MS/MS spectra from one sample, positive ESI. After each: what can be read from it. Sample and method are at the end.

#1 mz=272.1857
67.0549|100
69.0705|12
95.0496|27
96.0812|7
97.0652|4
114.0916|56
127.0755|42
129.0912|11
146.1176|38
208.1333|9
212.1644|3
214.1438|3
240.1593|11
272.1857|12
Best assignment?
Composition C14H26NO4+; not identified further. Class: Fatty Acyls. It comes off at 331 s.
Assigned peaks: 272.1857 C14H26NO4+ precursor; 240.1593 C13H22NO3+ loss of CH4O; 208.1333 C12H18NO2+ loss of C2H8O2; 146.1176 C7H16NO2+ loss of C7H10O2; 129.0912 C7H13O2+ loss of C7H13NO2; 127.0755 C7H11O2+ loss of C7H15NO2; 114.0916 C6H12NO+ loss of C8H14O3; 96.0812 C6H10N+ loss of C8H16O4; 95.0496 C6H7O+ loss of C8H19NO3; 69.0705 C5H9+; 67.0549 C5H7+

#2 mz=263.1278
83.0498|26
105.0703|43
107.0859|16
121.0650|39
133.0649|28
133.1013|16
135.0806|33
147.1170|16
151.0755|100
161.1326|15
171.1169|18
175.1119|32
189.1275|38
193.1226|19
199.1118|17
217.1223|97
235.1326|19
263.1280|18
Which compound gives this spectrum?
Composition C15H19O4+; not identified further. It comes off at 337 s.
Assigned peaks: 263.1280 C15H19O4+ precursor; 217.1223 C14H17O2+ loss of CH2O2; 199.1118 C14H15O+ loss of CH2O2 + H2O; 193.1226 C12H17O2+ loss of C3H2O2; 189.1275 C13H17O+ loss of C2H2O3; 175.1119 C12H15O+ loss of C3H4O3; 171.1169 C13H15+ loss of C2H4O4; 161.1326 C12H17+ loss of C3H2O4; 151.0755 C9H11O2+ loss of C6H8O2; 147.1170 C11H15+ loss of C4H4O4; 135.0806 C9H11O+ loss of C6H8O3; 133.1013 C10H13+ loss of C5H6O4; 133.0649 C9H9O+ loss of C6H10O3; 121.0650 C8H9O+ loss of C7H10O3; 107.0859 C8H11+ loss of C7H8O4; 105.0703 C8H9+ loss of C7H10O4; 83.0498 C5H7O+ loss of C10H12O3

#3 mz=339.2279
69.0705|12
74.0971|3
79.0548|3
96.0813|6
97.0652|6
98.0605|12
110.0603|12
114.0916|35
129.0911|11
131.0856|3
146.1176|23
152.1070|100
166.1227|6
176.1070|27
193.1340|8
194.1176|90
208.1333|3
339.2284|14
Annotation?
Composition C18H31N2O4+; not identified further. Class: Fatty Acyls. It comes off at 338 s.
Assigned peaks: 339.2284 C18H31N2O4+ precursor; 194.1176 C11H16NO2+ loss of C7H15NO2; 193.1340 C11H17N2O+ loss of C7H14O3; 176.1070 C11H14NO+ loss of C7H17NO3; 166.1227 C10H16NO+ loss of C8H15NO3; 152.1070 C9H14NO+ loss of C9H17NO3; 146.1176 C7H16NO2+ loss of C11H15NO2; 129.0911 C7H13O2+; 114.0916 C6H12NO+; 110.0603 C6H8NO+; 98.0605 C5H8NO+; 97.0652 C6H9O+; 96.0813 C6H10N+; 69.0705 C5H9+

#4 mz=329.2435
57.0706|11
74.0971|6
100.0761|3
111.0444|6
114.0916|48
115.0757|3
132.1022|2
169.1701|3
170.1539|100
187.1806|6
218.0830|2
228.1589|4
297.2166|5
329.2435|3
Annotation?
Ion C17H33N2O4+, likely [M+H]+ of C17H32N2O4; structure open. Class: Fatty Acyls. It comes off at 338 s.
Assigned peaks: 329.2435 C17H33N2O4+ precursor; 187.1806 C10H23N2O+ loss of C7H10O3; 170.1539 C10H20NO+ loss of C7H13NO3; 114.0916 C6H12NO+; 111.0444 C6H7O2+; 74.0971 C4H12N+; 57.0706 C4H9+

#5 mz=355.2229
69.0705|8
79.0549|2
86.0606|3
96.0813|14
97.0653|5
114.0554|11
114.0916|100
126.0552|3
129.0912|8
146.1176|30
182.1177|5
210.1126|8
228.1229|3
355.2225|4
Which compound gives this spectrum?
Composition C18H31N2O5+; not identified further. It comes off at 342 s.
Assigned peaks: 355.2225 C18H31N2O5+ precursor; 210.1126 C11H16NO3+ loss of C7H15NO2; 182.1177 C10H16NO2+ loss of C8H15NO3; 146.1176 C7H16NO2+; 129.0912 C7H13O2+; 114.0916 C6H12NO+; 114.0554 C5H8NO2+; 97.0653 C6H9O+; 96.0813 C6H10N+; 69.0705 C5H9+

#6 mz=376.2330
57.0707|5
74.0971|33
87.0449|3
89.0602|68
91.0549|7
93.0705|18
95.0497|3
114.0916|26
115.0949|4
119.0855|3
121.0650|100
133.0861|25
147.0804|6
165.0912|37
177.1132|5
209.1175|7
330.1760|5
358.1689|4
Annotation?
Composition C18H34NO7+; not identified further. Class: Phenol ethers. It comes off at 351 s.
Assigned peaks: 177.1132 C8H17O4+ loss of C10H17NO3; 165.0912 C10H13O2+; 147.0804 C10H11O+; 133.0861 C6H13O3+; 121.0650 C8H9O+; 93.0705 C7H9+; 91.0549 C7H7+; 89.0602 C4H9O2+; 57.0707 C4H9+

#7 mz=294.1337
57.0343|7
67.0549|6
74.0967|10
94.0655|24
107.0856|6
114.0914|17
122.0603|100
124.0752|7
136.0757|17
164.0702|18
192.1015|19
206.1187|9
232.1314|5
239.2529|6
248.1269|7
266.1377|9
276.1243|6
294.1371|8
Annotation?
Composition C15H20NO5+; not identified further. It comes off at 355 s.
Assigned peaks: 294.1371 C15H20NO5+ precursor; 276.1243 C15H18NO4+ loss of H2O; 206.1187 C12H16NO2+ loss of C3H4O3; 164.0702 C9H10NO2+ loss of C6H10O3; 136.0757 C8H10NO+ loss of C7H10O4; 124.0752 C7H10NO+ loss of C8H10O4; 122.0603 C7H8NO+ loss of C8H12O4; 114.0914 C6H12NO+ loss of C9H8O4; 107.0856 C8H11+ loss of C7H9NO5; 94.0655 C6H8N+; 74.0967 C4H12N+; 67.0549 C5H7+; 57.0343 C3H5O+

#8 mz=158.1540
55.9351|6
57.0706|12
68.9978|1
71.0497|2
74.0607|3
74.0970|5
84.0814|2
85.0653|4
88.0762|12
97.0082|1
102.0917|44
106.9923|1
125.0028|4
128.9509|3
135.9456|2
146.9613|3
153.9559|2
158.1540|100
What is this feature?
Ion C9H20NO+, likely [M+H]+ of C9H19NO; structure open. It comes off at 356 s.
Assigned peaks: 158.1540 C9H20NO+ precursor; 102.0917 C5H12NO+ loss of C4H8; 88.0762 C4H10NO+ loss of C5H10; 85.0653 C5H9O+ loss of C4H11N; 74.0970 C4H12N+ loss of C5H8O; 74.0607 C3H8NO+ loss of C6H12; 57.0706 C4H9+ loss of C5H11NO

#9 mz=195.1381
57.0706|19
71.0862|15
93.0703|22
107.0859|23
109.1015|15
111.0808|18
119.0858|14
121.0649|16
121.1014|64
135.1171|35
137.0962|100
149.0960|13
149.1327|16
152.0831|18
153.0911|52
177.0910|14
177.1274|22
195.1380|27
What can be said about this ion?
Composition C12H19O2+; not identified further. It comes off at 357 s.
Assigned peaks: 195.1380 C12H19O2+ precursor; 177.1274 C12H17O+ loss of H2O; 153.0911 C9H13O2+ loss of C3H6; 152.0831 C9H12O2+•; 149.1327 C11H17+ loss of CH2O2; 149.0960 C10H13O+ loss of C2H6O; 137.0962 C9H13O+ loss of C3H6O; 135.1171 C10H15+ loss of C2H4O2; 121.1014 C9H13+ loss of C3H6O2; 121.0649 C8H9O+ loss of C4H10O; 119.0858 C9H11+ loss of C3H8O2; 111.0808 C7H11O+ loss of C5H8O; 109.1015 C8H13+ loss of C4H6O2; 107.0859 C8H11+ loss of C4H8O2; 93.0703 C7H9+ loss of C5H10O2; 71.0862 C5H11+ loss of C7H8O2; 57.0706 C4H9+ loss of C8H10O2

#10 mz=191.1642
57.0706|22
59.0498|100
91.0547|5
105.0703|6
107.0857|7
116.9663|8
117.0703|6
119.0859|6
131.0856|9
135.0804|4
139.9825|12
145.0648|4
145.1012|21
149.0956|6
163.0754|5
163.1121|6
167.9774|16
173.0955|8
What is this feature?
Ion C10H23O3+, likely [M+H]+ of C10H22O3; structure open. Class: Organooxygen compounds. It comes off at 358 s.
Assigned peaks: 107.0857 C8H11+ loss of C2H12O3; 59.0498 C3H7O+ loss of C7H16O2; 57.0706 C4H9+ loss of C6H14O3

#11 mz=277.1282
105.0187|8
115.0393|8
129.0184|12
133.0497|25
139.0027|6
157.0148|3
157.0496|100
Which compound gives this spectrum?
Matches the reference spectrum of Triethyl citrate. Formula C12H20O7, ion [M+H]+, structure CCOC(=O)CC(O)(CC(=O)OCC)C(=O)OCC. Compound class: Carboxylic acids and derivatives. It comes off at 358 s.
Assigned peaks: 157.0496 C7H9O4+ loss of C5H12O3; 133.0497 C5H9O4+ loss of C7H12O3; 129.0184 C5H5O4+ loss of C7H16O3; 115.0393 C5H7O3+ loss of C7H14O4; 105.0187 C3H5O4+ loss of C9H16O3

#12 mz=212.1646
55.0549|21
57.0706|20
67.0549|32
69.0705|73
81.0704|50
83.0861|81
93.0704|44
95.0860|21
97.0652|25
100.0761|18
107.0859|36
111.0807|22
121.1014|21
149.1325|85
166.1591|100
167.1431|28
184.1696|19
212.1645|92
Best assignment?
Composition C12H22NO2+; not identified further. It comes off at 360 s.
Assigned peaks: 212.1645 C12H22NO2+ precursor; 184.1696 C11H22NO+ loss of CO; 167.1431 C11H19O+ loss of CH3NO; 166.1591 C11H20N+ loss of CH2O2; 149.1325 C11H17+ loss of CH5NO2; 121.1014 C9H13+ loss of C3H9NO2; 111.0807 C7H11O+ loss of C5H11NO; 107.0859 C8H11+ loss of C4H11NO2; 100.0761 C5H10NO+ loss of C7H12O; 97.0652 C6H9O+ loss of C6H13NO; 95.0860 C7H11+ loss of C5H11NO2; 93.0704 C7H9+ loss of C5H13NO2; 83.0861 C6H11+ loss of C6H11NO2; 81.0704 C6H9+ loss of C6H13NO2; 69.0705 C5H9+ loss of C7H13NO2; 67.0549 C5H7+ loss of C7H15NO2; 57.0706 C4H9+ loss of C8H13NO2; 55.0549 C4H7+ loss of C8H15NO2
Candidates, with the chance of each: azacyclotridecane-2,13-dione, O=C1CCCCCCCCCCC(=O)N1 as [M+H]+: 0.16; 12-amino-12-oxododecanoic acid, NC(=O)CCCCCCCCCCC(=O)O as [M+H-H2O]+ (in silico): 0.09; not listed: 0.75

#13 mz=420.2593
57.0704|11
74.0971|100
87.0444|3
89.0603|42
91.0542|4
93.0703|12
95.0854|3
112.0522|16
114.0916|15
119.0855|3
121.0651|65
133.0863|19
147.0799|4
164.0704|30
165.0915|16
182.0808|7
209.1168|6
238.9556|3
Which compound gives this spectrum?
Composition C20H38NO8+; not identified further. Class: Phenol ethers. It comes off at 361 s.
Assigned peaks: 182.0808 C9H12NO3+; 165.0915 C10H13O2+; 164.0704 C9H10NO2+; 133.0863 C6H13O3+; 121.0651 C8H9O+; 93.0703 C7H9+; 89.0603 C4H9O2+; 57.0704 C4H9+

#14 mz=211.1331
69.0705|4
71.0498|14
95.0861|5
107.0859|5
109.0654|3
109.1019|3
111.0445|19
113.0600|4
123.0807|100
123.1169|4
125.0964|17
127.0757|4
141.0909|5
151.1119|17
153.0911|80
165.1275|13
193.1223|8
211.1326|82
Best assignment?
Composition C12H19O3+; not identified further. It comes off at 363 s.
Assigned peaks: 211.1326 C12H19O3+ precursor; 193.1223 C12H17O2+ loss of H2O; 165.1275 C11H17O+ loss of CH2O2; 153.0911 C9H13O2+ loss of C3H6O; 151.1119 C10H15O+ loss of C2H4O2; 141.0909 C8H13O2+ loss of C4H6O; 127.0757 C7H11O2+ loss of C5H8O; 125.0964 C8H13O+ loss of C4H6O2; 123.0807 C8H11O+ loss of C4H8O2; 113.0600 C6H9O2+ loss of C6H10O; 111.0445 C6H7O2+ loss of C6H12O; 107.0859 C8H11+ loss of C4H8O3; 95.0861 C7H11+ loss of C5H8O3; 71.0498 C4H7O+ loss of C8H12O2

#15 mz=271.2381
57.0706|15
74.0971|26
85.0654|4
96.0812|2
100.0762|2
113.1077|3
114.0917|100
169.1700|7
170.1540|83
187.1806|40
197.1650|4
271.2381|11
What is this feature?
Composition C15H31N2O2+; not identified further. Class: Fatty Acyls. It comes off at 365 s.
Assigned peaks: 271.2381 C15H31N2O2+ precursor; 197.1650 C11H21N2O+ loss of C4H10O; 187.1806 C10H23N2O+ loss of C5H8O; 170.1540 C10H20NO+ loss of C5H11NO; 169.1700 C10H21N2+ loss of C5H10O2; 114.0917 C6H12NO+ loss of C9H19NO; 85.0654 C5H9O+ loss of C10H22N2O; 74.0971 C4H12N+ loss of C11H19NO2; 57.0706 C4H9+

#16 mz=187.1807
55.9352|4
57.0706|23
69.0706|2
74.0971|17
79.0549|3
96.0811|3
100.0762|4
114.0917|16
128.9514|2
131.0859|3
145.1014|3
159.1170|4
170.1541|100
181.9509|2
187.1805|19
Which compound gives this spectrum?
Ion C10H23N2O+, likely [M+H]+ of C10H22N2O; structure open. It comes off at 366 s.
Assigned peaks: 187.1805 C10H23N2O+ precursor; 170.1541 C10H20NO+ loss of NH3; 114.0917 C6H12NO+ loss of C4H11N; 100.0762 C5H10NO+ loss of C5H13N; 74.0971 C4H12N+ loss of C6H11NO; 57.0706 C4H9+ loss of C6H14N2O

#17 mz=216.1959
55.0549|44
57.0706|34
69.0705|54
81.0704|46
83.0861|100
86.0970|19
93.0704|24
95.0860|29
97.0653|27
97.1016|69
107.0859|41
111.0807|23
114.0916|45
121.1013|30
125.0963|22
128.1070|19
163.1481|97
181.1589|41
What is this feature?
Composition C12H26NO2+; not identified further. Class: Fatty Acyls. It comes off at 368 s.
Assigned peaks: 181.1589 C12H21O+ loss of H2O + NH3; 163.1481 C12H19+ loss of 2 H2O + NH3; 128.1070 C7H14NO+ loss of C5H12O; 121.1013 C9H13+ loss of C3H13NO2; 114.0916 C6H12NO+ loss of C6H14O; 111.0807 C7H11O+ loss of C5H15NO; 107.0859 C8H11+ loss of C4H15NO2; 97.1016 C7H13+ loss of C5H13NO2; 97.0653 C6H9O+ loss of C6H17NO; 95.0860 C7H11+ loss of C5H15NO2; 93.0704 C7H9+ loss of C5H17NO2; 86.0970 C5H12N+ loss of C7H14O2; 83.0861 C6H11+ loss of C6H15NO2; 81.0704 C6H9+ loss of C6H17NO2; 69.0705 C5H9+ loss of C7H17NO2; 57.0706 C4H9+ loss of C8H17NO2; 55.0549 C4H7+ loss of C8H19NO2

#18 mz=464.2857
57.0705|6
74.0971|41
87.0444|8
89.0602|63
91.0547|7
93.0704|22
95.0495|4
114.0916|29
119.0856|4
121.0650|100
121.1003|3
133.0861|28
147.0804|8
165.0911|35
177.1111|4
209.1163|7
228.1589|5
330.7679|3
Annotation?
Composition C22H42NO9+; not identified further. Class: Phenol ethers. It comes off at 368 s.
Assigned peaks: 165.0911 C10H13O2+; 147.0804 C10H11O+; 133.0861 C6H13O3+; 121.0650 C8H9O+; 119.0856 C9H11+; 95.0495 C6H7O+; 93.0704 C7H9+; 91.0547 C7H7+; 89.0602 C4H9O2+; 87.0444 C4H7O2+; 57.0705 C4H9+

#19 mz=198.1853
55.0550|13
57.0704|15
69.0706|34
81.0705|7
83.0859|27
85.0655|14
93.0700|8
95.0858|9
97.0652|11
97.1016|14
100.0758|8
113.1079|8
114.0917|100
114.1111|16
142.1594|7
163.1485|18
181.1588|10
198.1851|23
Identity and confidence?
Composition C12H24NO+; not identified further. It comes off at 369 s.
Assigned peaks: 198.1851 C12H24NO+ precursor; 181.1588 C12H21O+ loss of NH3; 163.1485 C12H19+ loss of H2O + NH3; 142.1594 C9H20N+ loss of C3H4O; 114.0917 C6H12NO+ loss of C6H12; 100.0758 C5H10NO+ loss of C7H14; 97.1016 C7H13+ loss of C5H11NO; 97.0652 C6H9O+ loss of C6H15N; 95.0858 C7H11+ loss of C5H13NO; 93.0700 C7H9+ loss of C5H15NO; 85.0655 C5H9O+ loss of C7H15N; 83.0859 C6H11+ loss of C6H13NO; 81.0705 C6H9+ loss of C6H15NO; 69.0706 C5H9+ loss of C7H15NO; 57.0704 C4H9+ loss of C8H15NO; 55.0550 C4H7+ loss of C8H17NO

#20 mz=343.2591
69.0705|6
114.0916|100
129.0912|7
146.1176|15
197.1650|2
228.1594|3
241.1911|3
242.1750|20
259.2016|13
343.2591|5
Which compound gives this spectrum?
Ion C18H35N2O4+, likely [M+H]+ of C18H34N2O4; structure open. Class: Fatty Acyls. It comes off at 369 s.
Assigned peaks: 343.2591 C18H35N2O4+ precursor; 259.2016 C13H27N2O3+ loss of C5H8O; 242.1750 C13H24NO3+ loss of C5H11NO; 146.1176 C7H16NO2+ loss of C11H19NO2; 129.0912 C7H13O2+; 114.0916 C6H12NO+; 69.0705 C5H9+

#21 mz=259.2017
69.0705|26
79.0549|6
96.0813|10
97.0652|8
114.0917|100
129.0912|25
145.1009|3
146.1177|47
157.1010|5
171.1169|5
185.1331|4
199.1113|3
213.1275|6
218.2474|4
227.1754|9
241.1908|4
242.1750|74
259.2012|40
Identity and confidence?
Ion C13H27N2O3+, likely [M+H]+ of C13H26N2O3; structure open. Class: Fatty Acyls. It comes off at 370 s.
Assigned peaks: 259.2012 C13H27N2O3+ precursor; 242.1750 C13H24NO3+ loss of NH3; 227.1754 C12H23N2O2+ loss of CH4O; 146.1177 C7H16NO2+ loss of C6H11NO; 129.0912 C7H13O2+ loss of C6H14N2O; 114.0917 C6H12NO+ loss of C7H15NO2; 97.0652 C6H9O+ loss of C7H18N2O2; 96.0813 C6H10N+ loss of C7H17NO3; 79.0549 C6H7+ loss of C7H20N2O3; 69.0705 C5H9+ loss of C8H18N2O3
Candidates for C13H26N2O3 [M+H]+, with the chance of each: methyl 6-(6-aminohexanoylamino)hexanoate, COC(=O)CCCCCNC(=O)CCCCCN (in silico): 0.14; not listed: 0.86

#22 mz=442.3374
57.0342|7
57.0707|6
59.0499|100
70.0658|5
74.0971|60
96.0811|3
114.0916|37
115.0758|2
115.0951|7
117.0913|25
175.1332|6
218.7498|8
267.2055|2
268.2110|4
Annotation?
Composition C21H48NO8+; not identified further. Class: Organooxygen compounds. It comes off at 371 s.
Assigned peaks: 175.1332 C9H19O3+; 117.0913 C6H13O2+; 59.0499 C3H7O+; 57.0707 C4H9+; 57.0342 C3H5O+

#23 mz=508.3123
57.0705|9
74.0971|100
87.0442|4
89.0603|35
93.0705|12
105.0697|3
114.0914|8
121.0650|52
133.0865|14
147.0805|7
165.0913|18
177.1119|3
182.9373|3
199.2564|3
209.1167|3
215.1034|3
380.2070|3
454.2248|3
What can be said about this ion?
Composition C24H46NO10+; not identified further. Class: Phenol ethers. It comes off at 375 s.
Assigned peaks: 165.0913 C10H13O2+; 147.0805 C10H11O+; 133.0865 C6H13O3+; 121.0650 C8H9O+; 93.0705 C7H9+; 89.0603 C4H9O2+; 57.0705 C4H9+

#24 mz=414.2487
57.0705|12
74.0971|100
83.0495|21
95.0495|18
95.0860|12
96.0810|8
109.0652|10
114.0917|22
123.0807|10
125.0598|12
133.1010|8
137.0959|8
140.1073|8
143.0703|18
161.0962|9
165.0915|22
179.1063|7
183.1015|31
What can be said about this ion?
Composition C21H36NO7+; not identified further. It comes off at 378 s.
Assigned peaks: 183.1015 C10H15O3+; 179.1063 C11H15O2+; 165.0915 C10H13O2+; 161.0962 C11H13O+; 143.0703 C7H11O3+; 140.1073 C8H14NO+; 137.0959 C9H13O+; 133.1010 C10H13+; 125.0598 C7H9O2+; 123.0807 C8H11O+; 114.0917 C6H12NO+; 109.0652 C7H9O+; 96.0810 C6H10N+; 95.0860 C7H11+; 95.0495 C6H7O+; 83.0495 C5H7O+; 74.0971 C4H12N+; 57.0705 C4H9+

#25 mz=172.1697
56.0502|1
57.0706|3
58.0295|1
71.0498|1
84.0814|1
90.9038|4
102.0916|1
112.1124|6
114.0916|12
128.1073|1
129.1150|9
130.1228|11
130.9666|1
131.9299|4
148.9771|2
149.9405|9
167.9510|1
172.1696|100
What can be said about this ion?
Ion C10H22NO+, likely [M+H]+ of C10H21NO; structure open. It comes off at 378 s.
Assigned peaks: 172.1696 C10H22NO+ precursor; 130.1228 C7H16NO+ loss of C3H6; 128.1073 C7H14NO+ loss of C3H8; 114.0916 C6H12NO+ loss of C4H10; 112.1124 C7H14N+ loss of C3H8O; 102.0916 C5H12NO+ loss of C5H10; 84.0814 C5H10N+ loss of C5H12O; 71.0498 C4H7O+ loss of C6H15N; 58.0295 C2H4NO+ loss of C8H18; 57.0706 C4H9+ loss of C6H13NO; 56.0502 C3H6N+ loss of C7H16O
Candidates for C10H21NO [M+H]+, with the chance of each: WS-23, CNC(=O)C(C)(C(C)C)C(C)C: 0.13; not listed: 0.87

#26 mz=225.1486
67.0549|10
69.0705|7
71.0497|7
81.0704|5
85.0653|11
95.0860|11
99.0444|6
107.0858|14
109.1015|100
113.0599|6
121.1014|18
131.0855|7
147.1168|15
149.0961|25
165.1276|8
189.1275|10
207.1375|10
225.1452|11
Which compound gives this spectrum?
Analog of 7-methylidene-10-oxo-4-propan-2-ylundec-5-enoic acid (C=C(C=CC(CCC(=O)O)C(C)C)CCC(C)=O); mass difference -28.0313, -C2H4. (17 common, 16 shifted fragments) So [M+H]+ of C13H20O3. The scaffold is a hypothesis. It comes off at 379 s.
Assigned peaks: 189.1275 C13H17O+ loss of 2 H2O; 165.1276 C11H17O+ loss of C2H4O2; 149.0961 C10H13O+ loss of C3H8O2; 147.1168 C11H15+ loss of C2H6O3; 131.0855 C10H11+ loss of C3H10O3; 121.1014 C9H13+ loss of C4H8O3; 113.0599 C6H9O2+ loss of C7H12O; 109.1015 C8H13+ loss of C5H8O3; 107.0858 C8H11+ loss of C5H10O3; 99.0444 C5H7O2+ loss of C8H14O; 95.0860 C7H11+ loss of C6H10O3; 85.0653 C5H9O+ loss of C8H12O2; 81.0704 C6H9+ loss of C7H12O3; 69.0705 C5H9+ loss of C8H12O3; 67.0549 C5H7+ loss of C8H14O3

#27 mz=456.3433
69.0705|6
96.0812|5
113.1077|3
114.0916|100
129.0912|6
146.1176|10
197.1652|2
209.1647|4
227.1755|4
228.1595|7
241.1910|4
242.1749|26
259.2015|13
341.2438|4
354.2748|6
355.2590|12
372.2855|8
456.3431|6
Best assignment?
Ion C24H46N3O5+, likely [M+H]+ of C24H45N3O5; structure open. Class: Fatty Acyls. It comes off at 379 s.
Assigned peaks: 456.3431 C24H46N3O5+ precursor; 341.2438 C18H33N2O4+ loss of C6H13NO; 259.2015 C13H27N2O3+ loss of C11H19NO2; 242.1749 C13H24NO3+; 228.1595 C12H22NO3+; 146.1176 C7H16NO2+; 129.0912 C7H13O2+; 114.0916 C6H12NO+; 96.0812 C6H10N+; 69.0705 C5H9+

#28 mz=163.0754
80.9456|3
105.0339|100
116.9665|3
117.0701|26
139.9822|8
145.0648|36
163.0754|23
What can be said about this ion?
Composition C10H11O2+; not identified further. It comes off at 383 s.
Assigned peaks: 163.0754 C10H11O2+ precursor; 145.0648 C10H9O+ loss of H2O; 117.0701 C9H9+ loss of CH2O2; 105.0339 C7H5O+ loss of C3H6O

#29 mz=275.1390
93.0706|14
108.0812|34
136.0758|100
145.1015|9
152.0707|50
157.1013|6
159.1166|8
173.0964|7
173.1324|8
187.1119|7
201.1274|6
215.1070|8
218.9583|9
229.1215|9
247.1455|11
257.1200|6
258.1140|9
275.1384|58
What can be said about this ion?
Ion C15H19N2O3+, likely [M+H]+ of C15H18N2O3; structure open. It comes off at 384 s.
Assigned peaks: 275.1384 C15H19N2O3+ precursor; 258.1140 C15H16NO3+ loss of NH3; 247.1455 C14H19N2O2+ loss of CO; 215.1070 C14H15O2+ loss of CH4N2O; 201.1274 C14H17O+ loss of CH2N2O2; 187.1119 C13H15O+ loss of C2H4N2O2; 173.1324 C13H17+ loss of C2H2N2O3; 173.0964 C12H13O+ loss of C3H6N2O2; 159.1166 C12H15+ loss of C3H4N2O3; 157.1013 C12H13+ loss of C3H6N2O3; 152.0707 C8H10NO2+ loss of C7H9NO; 145.1015 C11H13+ loss of C4H6N2O3; 136.0758 C8H10NO+ loss of C7H9NO2; 108.0812 C7H10N+ loss of C8H9NO3; 93.0706 C7H9+ loss of C8H10N2O3

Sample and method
Source given for the study: environmental samples
Instrument: Q Exactive
Study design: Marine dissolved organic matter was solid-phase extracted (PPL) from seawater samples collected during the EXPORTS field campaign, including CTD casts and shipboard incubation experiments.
Run details: setting: shipboard incubation experiment; method: LC-MS/MS positive mode, Q Exactive; material: seawater dissolved organic matter (PPL extract)
Study: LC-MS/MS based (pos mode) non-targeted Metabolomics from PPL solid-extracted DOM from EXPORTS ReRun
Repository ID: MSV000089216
